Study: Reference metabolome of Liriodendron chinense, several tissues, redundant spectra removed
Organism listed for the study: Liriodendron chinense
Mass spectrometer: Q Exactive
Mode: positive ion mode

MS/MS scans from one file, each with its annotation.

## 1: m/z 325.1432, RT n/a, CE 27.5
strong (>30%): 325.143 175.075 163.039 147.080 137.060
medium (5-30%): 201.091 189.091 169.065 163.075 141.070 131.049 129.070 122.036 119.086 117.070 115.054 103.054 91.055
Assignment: Composition C20H21O4+; not identified further.
Assigned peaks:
91.055 = C7H7+
103.054 = C8H7+
115.054 = C9H7+
117.070 = C9H9+
119.086 = C9H11+
129.070 = C10H9+
131.049 = C9H7O+
137.060 = C8H9O2+
141.070 = C11H9+
147.080 = C10H11O+
163.039 = C9H7O3+
163.075 = C10H11O2+
169.065 = C12H9O+
175.075 = C11H11O2+
189.091 = C12H13O2+
201.091 = C13H13O2+
325.143 = C20H21O4+ (precursor)

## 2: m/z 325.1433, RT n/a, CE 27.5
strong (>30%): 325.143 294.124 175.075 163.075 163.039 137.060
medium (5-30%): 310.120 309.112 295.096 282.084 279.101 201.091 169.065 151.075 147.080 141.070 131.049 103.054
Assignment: Composition C20H21O4+; not identified further.
Assigned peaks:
103.054 = C8H7+
131.049 = C9H7O+
137.060 = C8H9O2+
141.070 = C11H9+
147.080 = C10H11O+
151.075 = C9H11O2+
163.039 = C9H7O3+
163.075 = C10H11O2+
169.065 = C12H9O+
175.075 = C11H11O2+
201.091 = C13H13O2+
279.101 = C18H15O3+ (loss of C2H6O)
294.124 = C19H18O3+•
295.096 = C18H15O4+ (loss of C2H6)
309.112 = C19H17O4+ (loss of CH4)
310.120 = C19H18O4+•
325.143 = C20H21O4+ (precursor)

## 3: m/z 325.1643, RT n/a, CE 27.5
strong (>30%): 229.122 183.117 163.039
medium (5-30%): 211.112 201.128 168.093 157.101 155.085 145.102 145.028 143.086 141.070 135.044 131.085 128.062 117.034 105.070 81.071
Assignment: C17H25O6+; most likely C17H24O6 as [M+H]+. No structure assigned.
Assigned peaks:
81.071 = C6H9+
105.070 = C8H9+
117.034 = C8H5O+
128.062 = C10H8+•
131.085 = C10H11+
135.044 = C8H7O2+
141.070 = C11H9+
143.086 = C11H11+
145.028 = C9H5O2+
145.102 = C11H13+
155.085 = C12H11+
157.101 = C12H13+
163.039 = C9H7O3+
168.093 = C13H12+•
183.117 = C14H15+
201.128 = C14H17O+
211.112 = C15H15O+
229.122 = C15H17O2+ (loss of C2H8O4)

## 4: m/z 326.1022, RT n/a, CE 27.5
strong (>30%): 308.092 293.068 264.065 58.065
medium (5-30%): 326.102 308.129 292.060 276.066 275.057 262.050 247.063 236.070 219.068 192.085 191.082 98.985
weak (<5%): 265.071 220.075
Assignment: C18H16NO5+; most likely C18H15NO5 as [M+H]+. No structure assigned.
Assigned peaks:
58.065 = C3H8N+
219.068 = C15H9NO+•
220.075 = C15H10NO+
236.070 = C15H10NO2+ (loss of C3H6O3)
247.063 = C16H9NO2+•
264.065 = C16H10NO3+ (loss of C2H6O2)
276.066 = C17H10NO3+ (loss of CH6O2)
292.060 = C17H10NO4+ (loss of CH6O)
293.068 = C17H11NO4+•
308.092 = C18H14NO4+ (loss of H2O)
326.102 = C18H16NO5+ (precursor)

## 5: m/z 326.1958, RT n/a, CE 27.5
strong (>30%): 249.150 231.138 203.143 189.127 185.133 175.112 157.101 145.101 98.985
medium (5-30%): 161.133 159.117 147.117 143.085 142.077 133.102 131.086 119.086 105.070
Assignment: C17H28NO5+; most likely C17H24O5 as [M+NH4]+. No structure assigned. Likely class: Prenol lipids.
Assigned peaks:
105.070 = C8H9+
119.086 = C9H11+
131.086 = C10H11+
133.102 = C10H13+
142.077 = C11H10+•
143.085 = C11H11+
145.101 = C11H13+
147.117 = C11H15+
157.101 = C12H13+
159.117 = C12H15+
161.133 = C12H17+
175.112 = C12H15O+
185.133 = C14H17+
189.127 = C13H17O+
203.143 = C14H19O+
231.138 = C15H19O2+ (loss of C2H9NO3)
249.150 = C15H21O3+ (loss of C2H7NO2)

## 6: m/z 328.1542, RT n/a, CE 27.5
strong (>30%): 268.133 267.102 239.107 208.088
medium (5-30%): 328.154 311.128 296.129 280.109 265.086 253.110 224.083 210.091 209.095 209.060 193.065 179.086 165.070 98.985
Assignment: Composition C19H22NO4+; not identified further.
Assigned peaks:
165.070 = C13H9+
179.086 = C14H11+
193.065 = C14H9O+
208.088 = C15H12O+•
209.060 = C14H9O2+
224.083 = C15H12O2+•
239.107 = C16H15O2+ (loss of C3H7NO2)
265.086 = C17H13O3+ (loss of C2H9NO)
267.102 = C17H15O3+ (loss of C2H7NO)
268.133 = C17H18NO2+ (loss of C2H4O2)
296.129 = C18H18NO3+ (loss of CH4O)
311.128 = C19H19O4+ (loss of NH3)
328.154 = C19H22NO4+ (precursor)

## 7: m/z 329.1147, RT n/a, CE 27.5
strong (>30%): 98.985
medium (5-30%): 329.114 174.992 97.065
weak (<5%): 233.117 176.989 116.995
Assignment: Not annotated.

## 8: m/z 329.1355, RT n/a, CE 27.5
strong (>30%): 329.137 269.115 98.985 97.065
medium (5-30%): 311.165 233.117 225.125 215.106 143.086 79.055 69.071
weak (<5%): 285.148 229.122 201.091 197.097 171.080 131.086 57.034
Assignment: C17H22NaO5+; most likely C17H22O5 as [M+Na]+. No structure assigned.
Chance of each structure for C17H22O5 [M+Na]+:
C=C1C(=O)OC2CC3(C)OC3CCC(C)=CC(OC(C)=O)C12, p=16%
Xanthinin, C=C1C(=O)OC2CC(C)C(C(CC(C)=O)OC(C)=O)=CCC12, p=12%
lipiferolide, C=C1C(=O)OC2C1C(OC(C)=O)CC(C)=CCCC1(C)OC21, p=6%
Arnicolide A, CC(=O)OC1C2C(CC(C)C3C=CC(=O)C31C)OC(=O)C2C, p=6%
C=C1C(=O)OC2C=C(CCC(C)=O)C(C)CC(OC(C)=O)C12, p=4%
none of these, p=56%
Assigned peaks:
57.034 = C3H5O+
69.071 = C5H9+
79.055 = C6H7+
97.065 = C6H9O+
131.086 = C10H11+
143.086 = C11H11+
171.080 = C12H11O+
197.097 = C14H13O+
201.091 = C13H13O2+
215.106 = C14H15O2+
225.125 = C14H18NaO+
229.122 = C15H17O2+
233.117 = C14H17O3+ (loss of C3H5NaO2)
269.115 = C15H18NaO3+ (loss of C2H4O2)
329.137 = C17H22NaO5+ (precursor)
